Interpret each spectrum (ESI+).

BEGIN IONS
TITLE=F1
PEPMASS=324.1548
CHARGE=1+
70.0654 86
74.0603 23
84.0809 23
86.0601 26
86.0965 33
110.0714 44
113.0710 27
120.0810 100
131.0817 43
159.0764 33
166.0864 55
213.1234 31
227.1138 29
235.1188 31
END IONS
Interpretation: C15H22N3O5+; most likely C15H21N3O5 as [M+H]+. No structure assigned. Estimated probability 0.95. Observed at 1.2 min.
Ranked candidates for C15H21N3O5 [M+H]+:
- Ala-Ser-Phe, CC(N)C(=O)NC(CO)C(=O)NC(Cc1ccccc1)C(=O)O, p=0.22
- Gly-Thr-Phe, CC(O)C(NC(=O)CN)C(=O)NC(Cc1ccccc1)C(=O)O, p=0.03
- none of these, p=0.75
Annotated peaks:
- 213.1234: C10H17N2O3+
- 166.0864: C9H12NO2+
- 159.0764: C6H11N2O3+
- 131.0817: C5H11N2O2+
- 120.0810: C8H10N+
- 113.0710: C5H9N2O+
- 110.0714: C5H8N3+
- 86.0965: C5H12N+
- 86.0601: C4H8NO+
- 84.0809: C5H10N+
- 74.0603: C3H8NO+
- 70.0654: C4H8N+

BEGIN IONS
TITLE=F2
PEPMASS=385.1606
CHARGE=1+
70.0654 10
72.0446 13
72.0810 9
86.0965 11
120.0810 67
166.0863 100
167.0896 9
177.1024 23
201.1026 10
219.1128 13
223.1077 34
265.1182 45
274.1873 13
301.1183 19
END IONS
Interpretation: C17H25N2O8+; most likely C17H24N2O8 as [M+H]+. No structure assigned. Class: Carboxylic acids and derivatives. Estimated probability 0.99. Observed at 1.3 min.
Ranked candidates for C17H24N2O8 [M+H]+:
- O=C(CNC1OC(CO)C(O)C(O)C1O)NC(Cc1ccccc1)C(=O)O (in silico), p=0.15
- NCC(=O)NC(Cc1ccccc1)C(=O)OC1OC(CO)C(O)C(O)C1O (in silico), p=0.03
- none of these, p=0.82
Annotated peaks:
- 301.1183: C16H17N2O4+
- 265.1182: C13H17N2O4+
- 223.1077: C11H15N2O3+
- 219.1128: C12H15N2O2+
- 201.1026: C12H13N2O+
- 177.1024: C10H13N2O+
- 166.0863: C9H12NO2+
- 120.0810: C8H10N+
- 86.0965: C5H12N+
- 72.0810: C4H10N+
- 72.0446: C3H6NO+
- 70.0654: C4H8N+

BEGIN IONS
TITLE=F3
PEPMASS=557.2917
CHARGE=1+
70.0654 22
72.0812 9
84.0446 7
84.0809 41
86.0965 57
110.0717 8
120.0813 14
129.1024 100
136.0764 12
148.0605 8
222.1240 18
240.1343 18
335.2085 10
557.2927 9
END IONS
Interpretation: Composition C24H41N6O9+; not identified further. Class: Polypeptides. Estimated probability 0.94. Observed at 1.5 min.
Annotated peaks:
- 557.2927: C24H41N6O9+ (precursor)
- 335.2085: C17H27N4O3+
- 240.1343: C11H18N3O3+
- 222.1240: C11H16N3O2+
- 148.0605: C5H10NO4+
- 136.0764: C8H10NO+
- 129.1024: C6H13N2O+
- 120.0813: C8H10N+
- 110.0717: C5H8N3+
- 86.0965: C5H12N+
- 84.0809: C5H10N+
- 84.0446: C4H6NO+
- 72.0812: C4H10N+
- 70.0654: C4H8N+

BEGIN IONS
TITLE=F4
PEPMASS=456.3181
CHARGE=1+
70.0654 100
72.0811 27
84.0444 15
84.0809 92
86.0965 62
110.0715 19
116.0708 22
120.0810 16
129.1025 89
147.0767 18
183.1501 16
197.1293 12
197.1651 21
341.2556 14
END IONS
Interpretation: C22H42N5O5+; most likely C22H41N5O5 as [M+H]+. No structure assigned. Estimated probability 0.94. Observed at 1.5 min.
Ranked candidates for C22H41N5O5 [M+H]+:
- CC(C)CC(NC(=O)C(NC(=O)C(N)CCCCN)C(C)C)C(=O)N1CCCC1C(=O)O (in silico), p=0.07
- CCC(C)C(NC(=O)C(NC(=O)C(N)CCCCN)C(C)C)C(=O)N1CCCC1C(=O)O (in silico), p=0.06
- none of these, p=0.87
Annotated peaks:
- 341.2556: C17H33N4O3+
- 197.1651: C11H21N2O+
- 197.1293: C10H17N2O2+
- 183.1501: C10H19N2O+
- 147.0767: C5H11N2O3+
- 129.1025: C6H13N2O+
- 120.0810: C8H10N+
- 116.0708: C5H10NO2+
- 110.0715: C5H8N3+
- 86.0965: C5H12N+
- 84.0809: C5H10N+
- 84.0444: C4H6NO+
- 72.0811: C4H10N+
- 70.0654: C4H8N+

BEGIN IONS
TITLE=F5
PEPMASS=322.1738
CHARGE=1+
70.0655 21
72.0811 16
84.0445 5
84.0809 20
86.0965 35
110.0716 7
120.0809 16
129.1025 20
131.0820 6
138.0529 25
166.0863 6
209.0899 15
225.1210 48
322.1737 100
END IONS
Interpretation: C14H25N3NaO4+; most likely C14H25N3O4 as [M+Na]+. No structure assigned. Estimated probability 0.90. Observed at 1.6 min.
Ranked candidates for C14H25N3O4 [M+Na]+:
- Leu-Ala-Pro, CC(C)CC(N)C(=O)NC(C)C(=O)N1CCCC1C(=O)O, p=0.16
- Ile-Ala-Pro, CCC(C)C(N)C(=O)NC(C)C(=O)N1CCCC1C(=O)O, p=0.15
- none of these, p=0.69
Annotated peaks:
- 322.1737: C14H25N3NaO4+ (precursor)
- 225.1210: C9H18N2NaO3+
- 209.0899: C8H14N2NaO3+
- 166.0863: C9H12NO2+
- 138.0529: C5H9NNaO2+
- 131.0820: C5H11N2O2+
- 129.1025: C6H13N2O+
- 120.0809: C8H10N+
- 110.0716: C5H8N3+
- 86.0965: C5H12N+
- 84.0809: C5H10N+
- 84.0445: C4H6NO+
- 72.0811: C4H10N+
- 70.0655: C4H8N+

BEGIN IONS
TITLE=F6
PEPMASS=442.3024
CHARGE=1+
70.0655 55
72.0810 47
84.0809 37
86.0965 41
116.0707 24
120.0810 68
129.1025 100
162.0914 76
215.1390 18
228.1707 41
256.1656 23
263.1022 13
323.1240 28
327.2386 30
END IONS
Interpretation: C21H40N5O5+; most likely C21H39N5O5 as [M+H]+. No structure assigned. Class: Carboxylic acids and derivatives. Estimated probability 0.97. Observed at 1.8 min.
Annotated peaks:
- 327.2386: C16H31N4O3+
- 256.1656: C12H22N3O3+
- 228.1707: C11H22N3O2+
- 215.1390: C10H19N2O3+
- 162.0914: C10H12NO+
- 129.1025: C6H13N2O+
- 120.0810: C8H10N+
- 116.0707: C5H10NO2+
- 86.0965: C5H12N+
- 84.0809: C5H10N+
- 72.0810: C4H10N+
- 70.0655: C4H8N+

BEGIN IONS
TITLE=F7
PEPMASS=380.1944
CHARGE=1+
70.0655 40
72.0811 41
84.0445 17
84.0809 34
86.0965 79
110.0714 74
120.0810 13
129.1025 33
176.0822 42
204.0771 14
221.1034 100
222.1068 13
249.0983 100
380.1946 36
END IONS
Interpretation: Ion formula probably C17H26N5O5+. Estimated probability 0.74. Observed at 1.9 min.
Annotated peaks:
- 380.1946: C17H26N5O5+ (precursor)
- 249.0983: C11H13N4O3+
- 221.1034: C10H13N4O2+
- 204.0771: C10H10N3O2+
- 176.0822: C9H10N3O+
- 129.1025: C6H13N2O+
- 120.0810: C8H10N+
- 110.0714: C5H8N3+
- 86.0965: C5H12N+
- 84.0809: C5H10N+
- 84.0445: C4H6NO+
- 72.0811: C4H10N+
- 70.0655: C4H8N+

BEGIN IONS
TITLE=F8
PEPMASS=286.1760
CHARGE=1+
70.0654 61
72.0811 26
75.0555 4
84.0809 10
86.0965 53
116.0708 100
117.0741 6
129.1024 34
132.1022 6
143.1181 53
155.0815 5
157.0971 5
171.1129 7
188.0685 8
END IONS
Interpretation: Level 3: related to the [M+H]+ ion of Leucylproline, CC(C)CC(N)C(=O)N1CCCC1C(=O)O, with +C2H3NO (+57.0215 Da). Likely C13H23N3O4, observed as [M+H]+. The scaffold is a hypothesis. Observed at 2.0 min.
Annotated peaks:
- 143.1181: C7H15N2O+
- 132.1022: C6H14NO2+
- 129.1024: C6H13N2O+
- 116.0708: C5H10NO2+
- 86.0965: C5H12N+
- 84.0809: C5H10N+
- 72.0811: C4H10N+
- 70.0654: C4H8N+

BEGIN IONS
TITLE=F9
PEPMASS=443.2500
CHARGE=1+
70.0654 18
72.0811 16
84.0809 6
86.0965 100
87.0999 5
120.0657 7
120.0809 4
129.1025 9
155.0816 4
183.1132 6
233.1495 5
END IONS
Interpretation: Composition C20H35N4O7+; not identified further. Another ion of the same compound would help confirm this. Estimated probability 0.92. Observed at 2.5 min.
Annotated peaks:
- 233.1495: C10H21N2O4+
- 183.1132: C9H15N2O2+
- 155.0816: C7H11N2O2+
- 129.1025: C6H13N2O+
- 120.0809: C8H10N+
- 120.0657: C4H10NO3+
- 86.0965: C5H12N+
- 84.0809: C5H10N+
- 72.0811: C4H10N+
- 70.0654: C4H8N+

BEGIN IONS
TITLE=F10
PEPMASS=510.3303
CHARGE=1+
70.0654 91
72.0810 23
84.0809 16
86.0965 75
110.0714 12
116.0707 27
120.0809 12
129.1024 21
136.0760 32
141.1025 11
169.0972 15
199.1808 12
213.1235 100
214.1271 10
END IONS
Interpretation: C25H44N5O6+; most likely C25H43N5O6 as [M+H]+. No structure assigned. Estimated probability 0.98. Observed at 2.5 min.
Ranked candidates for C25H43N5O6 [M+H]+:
- CC(C)CC(N)C(=O)NC(CC(C)C)C(=O)NC(C)C(=O)N1CCCC1C(=O)N1CCCC1C(=O)O (in silico), p=0.06
- CCC(C)C(N)C(=O)NC(C(=O)NC(C)C(=O)N1CCCC1C(=O)N1CCCC1C(=O)O)C(C)CC (in silico), p=0.03
- CCC(C)C(NC(=O)C(N)CC(C)C)C(=O)NC(C)C(=O)N1CCCC1C(=O)N1CCCC1C(=O)O (in silico), p=0.03
- none of these, p=0.88
Annotated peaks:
- 213.1235: C10H17N2O3+
- 199.1808: C11H23N2O+
- 169.0972: C8H13N2O2+
- 141.1025: C7H13N2O+
- 136.0760: C8H10NO+
- 129.1024: C6H13N2O+
- 120.0809: C8H10N+
- 116.0707: C5H10NO2+
- 110.0714: C5H8N3+
- 86.0965: C5H12N+
- 84.0809: C5H10N+
- 72.0810: C4H10N+
- 70.0654: C4H8N+

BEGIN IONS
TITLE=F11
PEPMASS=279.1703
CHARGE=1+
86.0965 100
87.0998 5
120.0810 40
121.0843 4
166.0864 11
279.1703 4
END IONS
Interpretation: Composition C15H23N2O3+; not identified further. Class: Carboxylic acids and derivatives. Estimated probability 1.00. Observed at 2.6 min.
Annotated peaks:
- 279.1703: C15H23N2O3+ (precursor)
- 166.0864: C9H12NO2+
- 120.0810: C8H10N+
- 86.0965: C5H12N+

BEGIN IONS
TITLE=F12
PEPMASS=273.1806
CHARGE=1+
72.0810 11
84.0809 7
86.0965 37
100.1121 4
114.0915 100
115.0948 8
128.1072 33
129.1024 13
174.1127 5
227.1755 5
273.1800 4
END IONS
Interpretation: Composition C13H25N2O4+; not identified further. Class: Carboxylic acids and derivatives. Estimated probability 1.00. Observed at 2.6 min.
Annotated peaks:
- 273.1800: C13H25N2O4+ (precursor)
- 227.1755: C12H23N2O2+
- 174.1127: C8H16NO3+
- 129.1024: C6H13N2O+
- 128.1072: C7H14NO+
- 114.0915: C6H12NO+
- 100.1121: C6H14N+
- 86.0965: C5H12N+
- 84.0809: C5H10N+
- 72.0810: C4H10N+

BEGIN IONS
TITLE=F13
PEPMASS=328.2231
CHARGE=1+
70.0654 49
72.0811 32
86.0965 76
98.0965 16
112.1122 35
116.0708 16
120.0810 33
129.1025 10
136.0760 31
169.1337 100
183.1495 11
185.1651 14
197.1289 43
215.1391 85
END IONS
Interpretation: C16H30N3O4+; most likely C16H29N3O4 as [M+H]+. No structure assigned. Estimated probability 0.95. Observed at 2.7 min.
Ranked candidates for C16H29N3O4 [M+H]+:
- Pro-Val-Ile, CCC(C)C(NC(=O)C(NC(=O)C1CCCN1)C(C)C)C(=O)O, p=0.20
- none of these, p=0.80
Annotated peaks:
- 215.1391: C10H19N2O3+
- 197.1289: C10H17N2O2+
- 185.1651: C10H21N2O+
- 183.1495: C10H19N2O+
- 169.1337: C9H17N2O+
- 136.0760: C8H10NO+
- 129.1025: C6H13N2O+
- 120.0810: C8H10N+
- 116.0708: C5H10NO2+
- 112.1122: C7H14N+
- 98.0965: C6H12N+
- 86.0965: C5H12N+
- 72.0811: C4H10N+
- 70.0654: C4H8N+

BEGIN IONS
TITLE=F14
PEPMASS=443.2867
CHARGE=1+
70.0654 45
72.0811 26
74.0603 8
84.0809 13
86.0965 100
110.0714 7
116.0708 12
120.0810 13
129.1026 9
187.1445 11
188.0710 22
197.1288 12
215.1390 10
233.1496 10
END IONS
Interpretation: C21H39N4O6+; most likely C21H38N4O6 as [M+H]+. No structure assigned. Estimated probability 0.98. Observed at 2.8 min.
Annotated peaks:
- 233.1496: C10H21N2O4+
- 215.1390: C10H19N2O3+
- 197.1288: C10H17N2O2+
- 188.0710: C11H10NO2+
- 187.1445: C9H19N2O2+
- 129.1026: C6H13N2O+
- 120.0810: C8H10N+
- 116.0708: C5H10NO2+
- 110.0714: C5H8N3+
- 86.0965: C5H12N+
- 84.0809: C5H10N+
- 74.0603: C3H8NO+
- 72.0811: C4H10N+
- 70.0654: C4H8N+

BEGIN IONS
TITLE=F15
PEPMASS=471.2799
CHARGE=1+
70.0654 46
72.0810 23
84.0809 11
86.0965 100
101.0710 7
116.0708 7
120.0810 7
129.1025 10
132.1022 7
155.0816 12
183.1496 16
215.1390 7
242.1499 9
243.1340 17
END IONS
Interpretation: C22H39N4O7+; most likely C22H38N4O7 as [M+H]+. No structure assigned. Estimated probability 0.98. Observed at 2.8 min.
Annotated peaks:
- 243.1340: C11H19N2O4+
- 242.1499: C11H20N3O3+
- 215.1390: C10H19N2O3+
- 183.1496: C10H19N2O+
- 155.0816: C7H11N2O2+
- 132.1022: C6H14NO2+
- 129.1025: C6H13N2O+
- 120.0810: C8H10N+
- 116.0708: C5H10NO2+
- 101.0710: C4H9N2O+
- 86.0965: C5H12N+
- 84.0809: C5H10N+
- 72.0810: C4H10N+
- 70.0654: C4H8N+

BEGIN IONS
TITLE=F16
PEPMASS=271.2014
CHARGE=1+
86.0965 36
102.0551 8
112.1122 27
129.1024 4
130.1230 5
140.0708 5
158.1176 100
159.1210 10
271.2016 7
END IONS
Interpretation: C14H27N2O3+; most likely C14H26N2O3 as [M+H]+. No structure assigned. Class: Carboxylic acids and derivatives. Estimated probability 0.97. Observed at 2.8 min.
Ranked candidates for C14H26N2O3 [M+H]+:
- CC(C)CC(NC(C)C(=O)NC1CCCC1)C(=O)O, p=0.45
- CC(C)CC(NC(C)C(=O)N1CCCCC1)C(=O)O, p=0.19
- none of these, p=0.36
Annotated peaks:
- 271.2016: C14H27N2O3+ (precursor)
- 158.1176: C8H16NO2+
- 140.0708: C7H10NO2+
- 130.1230: C7H16NO+
- 129.1024: C6H13N2O+
- 112.1122: C7H14N+
- 102.0551: C4H8NO2+
- 86.0965: C5H12N+

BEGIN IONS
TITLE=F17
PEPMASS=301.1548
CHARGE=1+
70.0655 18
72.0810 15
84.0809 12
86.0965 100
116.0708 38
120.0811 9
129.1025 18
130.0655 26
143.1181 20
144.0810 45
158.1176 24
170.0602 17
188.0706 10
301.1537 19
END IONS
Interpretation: Composition C17H21N2O3+; not identified further. Estimated probability 0.99. Observed at 2.8 min.
Annotated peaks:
- 301.1537: C17H21N2O3+ (precursor)
- 188.0706: C11H10NO2+
- 170.0602: C11H8NO+
- 158.1176: C8H16NO2+
- 144.0810: C10H10N+
- 143.1181: C7H15N2O+
- 130.0655: C9H8N+
- 129.1025: C6H13N2O+
- 120.0811: C8H10N+
- 116.0708: C5H10NO2+
- 86.0965: C5H12N+
- 84.0809: C5H10N+
- 72.0810: C4H10N+
- 70.0655: C4H8N+

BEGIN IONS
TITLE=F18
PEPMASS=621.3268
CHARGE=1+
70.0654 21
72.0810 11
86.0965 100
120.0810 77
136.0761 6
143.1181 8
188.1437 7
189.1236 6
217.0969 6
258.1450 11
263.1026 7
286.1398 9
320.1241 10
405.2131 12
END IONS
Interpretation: C29H45N6O9+; most likely C29H44N6O9 as [M+H]+. No structure assigned. Estimated probability 0.98. Observed at 2.9 min.
Annotated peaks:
- 320.1241: C15H18N3O5+
- 286.1398: C12H20N3O5+
- 263.1026: C13H15N2O4+
- 258.1450: C11H20N3O4+
- 217.0969: C12H13N2O2+
- 189.1236: C8H17N2O3+
- 188.1437: C13H18N+
- 143.1181: C7H15N2O+
- 136.0761: C8H10NO+
- 120.0810: C8H10N+
- 86.0965: C5H12N+
- 72.0810: C4H10N+
- 70.0654: C4H8N+

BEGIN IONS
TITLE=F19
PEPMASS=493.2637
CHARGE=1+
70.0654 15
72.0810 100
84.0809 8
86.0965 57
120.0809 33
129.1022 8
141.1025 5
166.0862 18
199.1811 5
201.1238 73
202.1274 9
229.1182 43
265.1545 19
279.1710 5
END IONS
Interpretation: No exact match. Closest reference: Glu-Val-Phe, CC(C)C(NC(=O)C(N)CCC(=O)O)C(=O)NC(Cc1ccccc1)C(=O)O ([M+H]+ 394.1973), shifted by +99.0684 (+C5H9NO). Likely C24H36N4O7, observed as [M+H]+. The scaffold is a hypothesis. Observed at 3.0 min.
Annotated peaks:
- 265.1545: C14H21N2O3+
- 229.1182: C10H17N2O4+
- 201.1238: C9H17N2O3+
- 166.0862: C9H12NO2+
- 129.1022: C6H13N2O+
- 120.0809: C8H10N+
- 86.0965: C5H12N+
- 84.0809: C5H10N+
- 72.0810: C4H10N+
- 70.0654: C4H8N+

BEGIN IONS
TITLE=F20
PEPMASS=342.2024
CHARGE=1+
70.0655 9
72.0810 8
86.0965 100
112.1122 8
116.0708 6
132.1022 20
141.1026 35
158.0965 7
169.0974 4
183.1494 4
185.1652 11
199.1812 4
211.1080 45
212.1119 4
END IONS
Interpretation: Ion formula probably C16H28N3O5+. Estimated probability 0.82. Observed at 3.0 min.
Annotated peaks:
- 211.1080: C10H15N2O3+
- 199.1812: C11H23N2O+
- 185.1652: C10H21N2O+
- 183.1494: C10H19N2O+
- 169.0974: C8H13N2O2+
- 158.0965: C11H12N+
- 141.1026: C7H13N2O+
- 132.1022: C6H14NO2+
- 116.0708: C5H10NO2+
- 112.1122: C7H14N+
- 86.0965: C5H12N+
- 72.0810: C4H10N+
- 70.0655: C4H8N+

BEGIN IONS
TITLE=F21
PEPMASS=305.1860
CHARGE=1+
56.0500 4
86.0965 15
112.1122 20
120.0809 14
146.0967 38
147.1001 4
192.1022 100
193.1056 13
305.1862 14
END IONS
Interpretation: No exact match. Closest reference: H-Ile-Pro-OH, CCC(C)C(N)C(=O)N1CCCC1C(=O)O ([M+H]+ 229.1547), shifted by +76.0313 (+C6H4). So [M+H]+ of C17H24N2O3. The scaffold is a hypothesis. Observed at 3.0 min.
Annotated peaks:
- 305.1862: C17H25N2O3+ (precursor)
- 192.1022: C11H14NO2+
- 146.0967: C10H12N+
- 86.0965: C5H12N+

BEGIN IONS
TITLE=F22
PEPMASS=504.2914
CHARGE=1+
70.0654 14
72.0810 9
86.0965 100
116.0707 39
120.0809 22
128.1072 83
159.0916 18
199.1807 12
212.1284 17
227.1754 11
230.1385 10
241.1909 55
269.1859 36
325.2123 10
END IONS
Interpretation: C23H42N3O9+; most likely C23H41N3O9 as [M+H]+. No structure assigned. Estimated probability 0.93. Observed at 3.0 min.
Annotated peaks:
- 325.2123: C17H29N2O4+
- 269.1859: C14H25N2O3+
- 241.1909: C13H25N2O2+
- 230.1385: C11H20NO4+
- 227.1754: C12H23N2O2+
- 212.1284: C11H18NO3+
- 199.1807: C11H23N2O+
- 159.0916: C10H11N2+
- 128.1072: C7H14NO+
- 120.0809: C8H10N+
- 116.0707: C5H10NO2+
- 86.0965: C5H12N+
- 72.0810: C4H10N+
- 70.0654: C4H8N+

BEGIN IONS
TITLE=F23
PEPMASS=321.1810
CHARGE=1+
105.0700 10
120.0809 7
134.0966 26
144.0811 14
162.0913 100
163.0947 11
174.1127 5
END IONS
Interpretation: C17H25N2O4+; most likely C17H24N2O4 as [M+H]+. No structure assigned. Estimated probability 0.95. Observed at 3.1 min.
Annotated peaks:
- 174.1127: C8H16NO3+
- 162.0913: C10H12NO+
- 144.0811: C10H10N+
- 134.0966: C9H12N+
- 120.0809: C8H10N+
- 105.0700: C8H9+

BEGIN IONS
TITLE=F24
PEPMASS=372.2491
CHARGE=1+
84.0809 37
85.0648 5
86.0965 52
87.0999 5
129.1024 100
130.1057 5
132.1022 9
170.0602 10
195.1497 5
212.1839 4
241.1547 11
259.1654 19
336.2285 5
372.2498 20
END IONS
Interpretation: C18H34N3O5+; most likely C18H33N3O5 as [M+H]+. No structure assigned. Class: Carboxylic acids and derivatives. Estimated probability 0.89. Observed at 3.3 min.
Annotated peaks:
- 372.2498: C18H34N3O5+ (precursor)
- 336.2285: C18H30N3O3+
- 259.1654: C12H23N2O4+
- 241.1547: C12H21N2O3+
- 195.1497: C11H19N2O+
- 170.0602: C11H8NO+
- 132.1022: C6H14NO2+
- 129.1024: C6H13N2O+
- 86.0965: C5H12N+
- 85.0648: C5H9O+
- 84.0809: C5H10N+

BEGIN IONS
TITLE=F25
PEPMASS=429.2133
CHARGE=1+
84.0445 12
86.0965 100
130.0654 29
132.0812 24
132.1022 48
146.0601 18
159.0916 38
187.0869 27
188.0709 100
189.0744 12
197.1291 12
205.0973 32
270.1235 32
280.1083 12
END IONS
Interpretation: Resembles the [M+H]+ spectrum of Neogen (CCC(C)C(N)C(=O)NC(CCC(=O)O)C(=O)NC(Cc1c[nH]c2ccccc12)C(=O)O, m/z 447.2238); the precursor differs by -H2O. That gives C22H29N4O5+. The link is tentative. Observed at 3.3 min.
Annotated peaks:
- 270.1235: C15H16N3O2+
- 205.0973: C11H13N2O2+
- 197.1291: C10H17N2O2+
- 188.0709: C11H10NO2+
- 187.0869: C11H11N2O+
- 159.0916: C10H11N2+
- 146.0601: C9H8NO+
- 132.0812: C9H10N+
- 130.0654: C9H8N+
- 86.0965: C5H12N+
- 84.0445: C4H6NO+

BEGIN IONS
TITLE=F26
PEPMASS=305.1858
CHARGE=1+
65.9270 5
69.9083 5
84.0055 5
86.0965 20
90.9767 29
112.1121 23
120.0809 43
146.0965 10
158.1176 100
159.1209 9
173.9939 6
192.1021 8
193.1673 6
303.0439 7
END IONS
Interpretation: Composition C17H25N2O3+; not identified further. Class: Carboxylic acids and derivatives. Estimated probability 0.99. Observed at 3.4 min.
Ranked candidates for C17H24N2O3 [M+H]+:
- CC(C)CC(NC(C)C(=O)N1CCc2ccccc21)C(=O)O (in silico), p=0.07
- Ethylaminobenzylmethylcarbonyl group, CCCCC(C(=O)O)N1CCNC(Cc2ccccc2)C1=O, p=0.07
- none of these, p=0.86
Annotated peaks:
- 192.1021: C11H14NO2+
- 158.1176: C8H16NO2+
- 146.0965: C10H12N+
- 120.0809: C8H10N+
- 112.1121: C7H14N+
- 86.0965: C5H12N+

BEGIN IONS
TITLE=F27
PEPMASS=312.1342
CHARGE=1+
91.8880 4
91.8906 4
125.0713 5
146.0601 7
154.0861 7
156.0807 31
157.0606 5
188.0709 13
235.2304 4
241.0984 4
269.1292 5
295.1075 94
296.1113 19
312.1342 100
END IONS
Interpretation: C17H18N3O3+; most likely C17H17N3O3 as [M+H]+. No structure assigned. Estimated probability 0.82. Observed at 3.4 min.
Annotated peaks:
- 312.1342: C17H18N3O3+ (precursor)
- 295.1075: C17H15N2O3+
- 269.1292: C16H17N2O2+
- 241.0984: C14H13N2O2+
- 188.0709: C11H10NO2+
- 157.0606: C6H9N2O3+
- 156.0807: C11H10N+
- 154.0861: C8H12NO2+
- 146.0601: C9H8NO+
- 125.0713: C6H9N2O+

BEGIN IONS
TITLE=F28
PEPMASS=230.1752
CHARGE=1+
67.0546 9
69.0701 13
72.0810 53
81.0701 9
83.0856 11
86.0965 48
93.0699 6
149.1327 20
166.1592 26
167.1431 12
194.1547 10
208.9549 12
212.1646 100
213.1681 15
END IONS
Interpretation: Composition C12H24NO3+; not identified further. Estimated probability 0.99. Observed at 3.5 min.
Annotated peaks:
- 212.1646: C12H22NO2+
- 194.1547: C12H20NO+
- 167.1431: C11H19O+
- 166.1592: C11H20N+
- 149.1327: C11H17+
- 93.0699: C7H9+
- 86.0965: C5H12N+
- 83.0856: C6H11+
- 81.0701: C6H9+
- 72.0810: C4H10N+
- 69.0701: C5H9+
- 67.0546: C5H7+

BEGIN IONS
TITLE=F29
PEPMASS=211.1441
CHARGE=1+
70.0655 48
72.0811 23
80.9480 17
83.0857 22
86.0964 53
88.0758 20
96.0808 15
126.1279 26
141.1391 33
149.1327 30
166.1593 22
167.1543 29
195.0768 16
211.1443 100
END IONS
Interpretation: Composition C11H19N2O2+; not identified further. Class: Carboxylic acids and derivatives. Estimated probability 1.00. Observed at 3.5 min.
Ranked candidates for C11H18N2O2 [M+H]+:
- Cyclo(proline-leucine), CC(C)CC1NC(=O)C2CCCN2C1=O, p=0.17
- none of these, p=0.83
Annotated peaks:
- 211.1443: C11H19N2O2+ (precursor)
- 167.1543: C10H19N2+
- 141.1391: C8H17N2+
- 126.1279: C8H16N+
- 96.0808: C6H10N+
- 88.0758: C4H10NO+
- 86.0964: C5H12N+
- 83.0857: C6H11+
- 72.0811: C4H10N+
- 70.0655: C4H8N+

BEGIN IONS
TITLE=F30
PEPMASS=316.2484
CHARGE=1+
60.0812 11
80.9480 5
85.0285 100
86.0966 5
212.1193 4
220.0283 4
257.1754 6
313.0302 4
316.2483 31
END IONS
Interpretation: Level 3: CAR 10:0 | C17H33NO4 | [M+H]+. Observed at 4.0 min.
Annotated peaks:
- 316.2483: C17H34NO4+ (precursor)
- 257.1754: C14H25O4+
- 86.0966: C5H12N+
- 85.0285: C4H5O2+
- 60.0812: C3H10N+

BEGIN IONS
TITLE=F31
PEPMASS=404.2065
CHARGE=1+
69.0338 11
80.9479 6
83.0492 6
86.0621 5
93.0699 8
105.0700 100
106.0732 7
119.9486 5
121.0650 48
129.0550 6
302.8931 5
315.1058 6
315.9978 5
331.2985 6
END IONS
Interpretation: C22H30NO6+; most likely C22H26O6 as [M+NH4]+. No structure assigned. Estimated probability 0.94. Observed at 4.4 min.
Ranked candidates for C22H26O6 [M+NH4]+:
- Cc1ccc(C2OC3COC(c4ccc(C)cc4)OC3C(C(O)CO)O2)cc1, p=0.47
- Cc1ccc(C2OCC(C(O)C(O)C3COC(c4ccc(C)cc4)O3)O2)cc1, p=0.09
- Cc1ccccc1C1OC2COC(c3ccccc3C)OC2C(C(O)CO)O1, p=0.04
- Cc1ccc(C2OCC(C3OC(c4ccc(C)cc4)OC3C(O)CO)O2)cc1, p=0.03
- none of these, p=0.37
Annotated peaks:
- 129.0550: C6H9O3+
- 121.0650: C8H9O+
- 105.0700: C8H9+
- 93.0699: C7H9+
- 83.0492: C5H7O+
- 69.0338: C4H5O+

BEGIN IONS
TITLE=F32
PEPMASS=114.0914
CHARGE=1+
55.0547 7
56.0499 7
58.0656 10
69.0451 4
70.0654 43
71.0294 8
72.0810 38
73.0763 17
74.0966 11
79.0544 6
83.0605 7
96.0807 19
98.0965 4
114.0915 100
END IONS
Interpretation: Composition C6H12NO+; not identified further. Estimated probability 0.96. Observed at 6.7 min.
Annotated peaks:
- 114.0915: C6H12NO+ (precursor)
- 96.0807: C6H10N+
- 79.0544: C6H7+
- 72.0810: C4H10N+
- 70.0654: C4H8N+
- 58.0656: C3H8N+
- 56.0499: C3H6N+
- 55.0547: C4H7+

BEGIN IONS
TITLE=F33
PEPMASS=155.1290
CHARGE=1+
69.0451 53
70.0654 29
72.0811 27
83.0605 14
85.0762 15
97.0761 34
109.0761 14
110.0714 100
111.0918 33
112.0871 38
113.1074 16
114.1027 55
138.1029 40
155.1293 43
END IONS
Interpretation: Composition C7H15N4+; not identified further. Estimated probability 1.00. Observed at 7.7 min.
Annotated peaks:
- 155.1293: C7H15N4+ (precursor)
- 138.1029: C7H12N3+
- 114.1027: C5H12N3+
- 113.1074: C6H13N2+
- 112.0871: C5H10N3+
- 111.0918: C6H11N2+
- 110.0714: C5H8N3+
- 109.0761: C6H9N2+
- 97.0761: C5H9N2+
- 85.0762: C4H9N2+
- 83.0605: C4H7N2+
- 72.0811: C4H10N+
- 70.0654: C4H8N+
- 69.0451: C3H5N2+

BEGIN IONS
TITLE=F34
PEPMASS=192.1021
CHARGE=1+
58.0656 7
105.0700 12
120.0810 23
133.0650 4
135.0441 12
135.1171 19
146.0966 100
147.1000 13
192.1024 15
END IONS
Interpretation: Composition C11H14NO2+; not identified further. Estimated probability 1.00. Observed at 8.3 min.
Annotated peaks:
- 192.1024: C11H14NO2+ (precursor)
- 146.0966: C10H12N+
- 135.0441: C8H7O2+
- 133.0650: C9H9O+
- 120.0810: C8H10N+
- 105.0700: C8H9+
- 58.0656: C3H8N+

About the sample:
Sample origin: Bacteroides cellulosilyticus
Mass spectrometer: Q Exactive
Preparation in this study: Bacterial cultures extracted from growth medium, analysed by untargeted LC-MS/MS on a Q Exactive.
Strain: G001318345 | Bacteroides cellulosilyticus DSM 14838
Treatment: bile acids added
Time: 72 h
Material: bacterial culture
Study: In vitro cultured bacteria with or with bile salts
